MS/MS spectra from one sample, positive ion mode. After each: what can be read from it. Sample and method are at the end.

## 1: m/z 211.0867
- 84.956 / 6
- 95.085 / 6
- 111.036 / 6
- 115.055 / 14 (C9H7+ (C4H4N2O lost))
- 116.053 / 6
- 118.038 / 3
- 130.090 / 3
- 131.058 / 4
- 139.042 / 4
- 140.001 / 5
- 140.050 / 8 (C10H6N+ (C3H5NO lost))
- 141.061 / 3
- 142.065 / 7 (C10H8N+ (C3H3NO lost))
- 145.040 / 4
- 148.114 / 5
- 149.059 / 4
- 150.059 / 4
- 158.054 / 4
- 162.112 / 3
- 164.108 / 3
- 166.068 / 11
- 167.062 / 23
- 168.066 / 4
- 169.076 / 75 (C11H9N2+ (C2H2O lost))
- 169.110 / 4
- 170.080 / 15
- 183.058 / 18
- 185.070 / 17 (C11H9N2O+ (C2H2 lost))
- 192.068 / 23 (C13H8N2+•)
- 193.077 / 100 (C13H9N2+ (H2O lost))
- 194.078 / 18
- 194.158 / 4
- 195.157 / 3
- 197.118 / 4
- 211.087 / 63 (C13H11N2O+ (precursor))
Interpretation: C13H10N2O, seen as [M+H]+; assigned to 1-acetyl beta carboline, CC(=O)c1nccc2c1[nH]c1ccccc12. Eluted at 401 s.
Structure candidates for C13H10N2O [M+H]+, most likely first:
1-acetyl beta carboline, CC(=O)c1nccc2c1[nH]c1ccccc12, p=0.90
not listed, p=0.10

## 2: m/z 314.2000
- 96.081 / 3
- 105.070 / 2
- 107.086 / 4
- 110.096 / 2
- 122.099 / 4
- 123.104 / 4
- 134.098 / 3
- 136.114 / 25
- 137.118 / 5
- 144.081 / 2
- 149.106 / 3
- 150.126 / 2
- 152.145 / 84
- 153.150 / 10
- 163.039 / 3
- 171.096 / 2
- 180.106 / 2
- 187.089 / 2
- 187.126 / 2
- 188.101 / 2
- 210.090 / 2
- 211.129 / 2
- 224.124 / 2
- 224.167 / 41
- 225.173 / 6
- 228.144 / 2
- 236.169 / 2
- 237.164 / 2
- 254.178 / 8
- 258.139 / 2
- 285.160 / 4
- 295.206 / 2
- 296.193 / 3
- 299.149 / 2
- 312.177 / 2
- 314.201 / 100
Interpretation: No confident match or formula. Eluted at 249 s.

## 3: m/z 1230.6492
- 85.026 / 16
- 97.030 / 13
- 127.042 / 21
- 129.055 / 34 (C6H9O3+)
- 145.047 / 18
- 147.064 / 51 (C6H11O4+)
- 148.068 / 20
- 153.052 / 12
- 157.051 / 11 (C10H7NO+•)
- 163.060 / 54 (C6H11O5+)
- 188.156 / 12 (C14H20+•)
- 213.164 / 14 (C16H21+)
- 237.074 / 17 (C12H13O5+)
- 253.194 / 13 (C19H25+)
- 255.088 / 13 (C15H13NO3+•)
- 256.211 / 12
- 271.062 / 29 (C15H11O5+)
- 273.095 / 16
- 274.094 / 12 (C11H16NO7+)
- 293.105 / 19 (C18H15NO3+•)
- 309.118 / 29 (C12H21O9+)
- 310.126 / 12
- 325.113 / 21 (C12H21O10+)
- 365.319 / 17 (C27H41+)
- 366.330 / 11 (C27H42+•)
- 383.331 / 100 (C27H43O+)
- 384.335 / 74
- 393.311 / 12
- 399.326 / 16 (C27H43O2+)
- 401.342 / 59 (C27H45O2+)
- 402.350 / 21 (C27H46O2+•)
- 543.401 / 12
- 545.390 / 22
- 546.384 / 24
- 563.403 / 13
- 746.254 / 12 (C25H48NO24+)
Interpretation: Ion formula C57H100NO27+; adduct and structure open. Eluted at 338 s.

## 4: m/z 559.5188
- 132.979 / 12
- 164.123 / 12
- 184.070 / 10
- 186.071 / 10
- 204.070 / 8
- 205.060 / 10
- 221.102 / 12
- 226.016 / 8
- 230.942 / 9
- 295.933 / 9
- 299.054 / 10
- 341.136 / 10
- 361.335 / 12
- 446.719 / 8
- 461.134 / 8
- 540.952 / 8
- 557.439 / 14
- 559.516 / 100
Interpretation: No annotation. Eluted at 751 s.

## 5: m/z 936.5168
- 123.119 / 12
- 125.096 / 8 (C8H13O+)
- 145.052 / 6
- 147.111 / 5
- 149.058 / 7
- 163.065 / 8
- 167.122 / 9
- 169.119 / 7
- 171.115 / 6
- 207.061 / 6
- 213.164 / 10 (C16H21+)
- 253.198 / 11
- 255.203 / 6
- 271.062 / 8 (C15H11O5+)
- 271.203 / 8
- 274.223 / 7
- 291.143 / 6 (C13H23O7+)
- 293.099 / 7
- 317.208 / 6
- 379.301 / 9 (C27H39O+)
- 381.305 / 11
- 397.308 / 15 (C27H41O2+)
- 398.316 / 8
- 415.311 / 7
- 416.327 / 7
- 426.187 / 6 (C31H24NO+)
- 559.362 / 9 (C33H51O7+)
- 561.367 / 9
- 577.375 / 100 (C33H53O8+)
- 578.380 / 46
- 578.457 / 6
- 579.375 / 17 (C29H55O11+)
- 620.192 / 6
- 810.354 / 5
- 849.398 / 6
- 902.497 / 9
Interpretation: Ion C45H78NO19+, likely [M+NH4]+ of C45H74O19; structure open. Eluted at 336 s.
Structure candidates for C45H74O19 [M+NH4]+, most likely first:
CC(CCC1(O)OC2CC3C4CC=C5CC(OC6OC(CO)C(O)C(O)C6OC6OC(CO)C(O)C(O)C6O)CCC5(C)C4CCC3(C)C2C1C)COC1OC(CO)C(O)C(O)C1O, p=0.08
Melongoside O, CC(CCC1(O)OC2CC3C4CC=C5CC(OC6OC(CO)C(O)C(OC7OC(CO)C(O)C(O)C7O)C6O)CCC5(C)C4CCC3(C)C2C1C)COC1OC(CO)C(O)C(O)C1O, p=0.07
CC1=C(CCC(C)COC2OC(CO)C(O)C(O)C2O)OC2CC3C4CCC5CC(OC6OC(CO)C(O)C(O)C6OC6OC(CO)C(O)C(O)C6O)CCC5(C)C4CC(O)C3(C)C12, p=0.06
CC(CCC1(O)OC2CC3C4CC=C5CC(OC6OC(CO)C(OC7OC(CO)C(O)C(O)C7O)C(O)C6O)CCC5(C)C4CCC3(C)C2C1C)COC1OC(CO)C(O)C(O)C1O, p=0.06
CC1=C(C(O)CC(C)COC2OC(CO)C(O)C(O)C2O)OC2CC3C4CCC5CC(OC6OC(CO)C(O)C(O)C6OC6OC(CO)C(O)C(O)C6O)CCC5(C)C4CCC3(C)C12, p=0.05
not listed, p=0.68

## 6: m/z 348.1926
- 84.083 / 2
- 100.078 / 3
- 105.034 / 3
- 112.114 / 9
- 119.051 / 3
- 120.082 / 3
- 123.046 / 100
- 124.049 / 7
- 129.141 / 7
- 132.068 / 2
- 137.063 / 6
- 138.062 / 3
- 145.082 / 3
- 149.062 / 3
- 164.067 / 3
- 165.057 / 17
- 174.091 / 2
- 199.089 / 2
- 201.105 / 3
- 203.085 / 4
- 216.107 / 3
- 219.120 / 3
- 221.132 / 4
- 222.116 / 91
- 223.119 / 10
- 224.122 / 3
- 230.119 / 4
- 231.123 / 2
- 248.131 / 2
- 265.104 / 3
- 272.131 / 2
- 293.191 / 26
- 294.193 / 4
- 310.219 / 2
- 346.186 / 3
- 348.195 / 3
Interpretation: Unknown. Eluted at 289 s.

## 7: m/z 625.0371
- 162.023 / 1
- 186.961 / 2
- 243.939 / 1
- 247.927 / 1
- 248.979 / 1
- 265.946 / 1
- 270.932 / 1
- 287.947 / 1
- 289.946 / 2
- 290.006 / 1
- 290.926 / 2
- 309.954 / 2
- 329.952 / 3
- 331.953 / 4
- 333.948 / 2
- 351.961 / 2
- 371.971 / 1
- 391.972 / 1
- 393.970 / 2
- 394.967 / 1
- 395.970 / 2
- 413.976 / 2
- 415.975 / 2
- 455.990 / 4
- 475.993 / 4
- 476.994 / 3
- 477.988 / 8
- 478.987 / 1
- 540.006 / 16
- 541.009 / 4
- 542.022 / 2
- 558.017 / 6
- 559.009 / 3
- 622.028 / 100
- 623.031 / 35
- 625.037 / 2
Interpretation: Not annotated. Eluted at 480 s.

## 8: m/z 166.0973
- 95.060 / 10 (C5H7N2+ (C3H5NO lost))
- 103.049 / 6
- 106.030 / 8 (C6H4NO+ (C2H8N2 lost))
- 106.048 / 6
- 107.060 / 17 (C6H7N2+ (C2H5NO lost))
- 107.085 / 11
- 108.046 / 8 (C6H6NO+ (C2H6N2 lost))
- 108.066 / 11
- 120.080 / 12
- 121.085 / 13
- 122.078 / 9
- 123.075 / 14
- 123.092 / 9 (C7H11N2+ (HNCO lost))
- 124.003 / 6
- 124.086 / 100 (C6H10N3+ (C2H2O lost))
- 125.083 / 19
- 127.057 / 8
- 131.060 / 8 (C8H7N2+ (H2O + NH3 lost))
- 132.068 / 7
- 133.055 / 7
- 136.077 / 6
- 136.102 / 7
- 148.073 / 8
- 149.075 / 4
- 164.092 / 9
Interpretation: Ion C8H12N3O+, likely [M+H]+ of C8H11N3O; structure open. Eluted at 833 s.

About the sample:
Species: Solanum tuberosum
Instrument: maXis Impact
Flesh color: Red
Treatment: Chips
Strain: All Red
Material: potato tuber
Method: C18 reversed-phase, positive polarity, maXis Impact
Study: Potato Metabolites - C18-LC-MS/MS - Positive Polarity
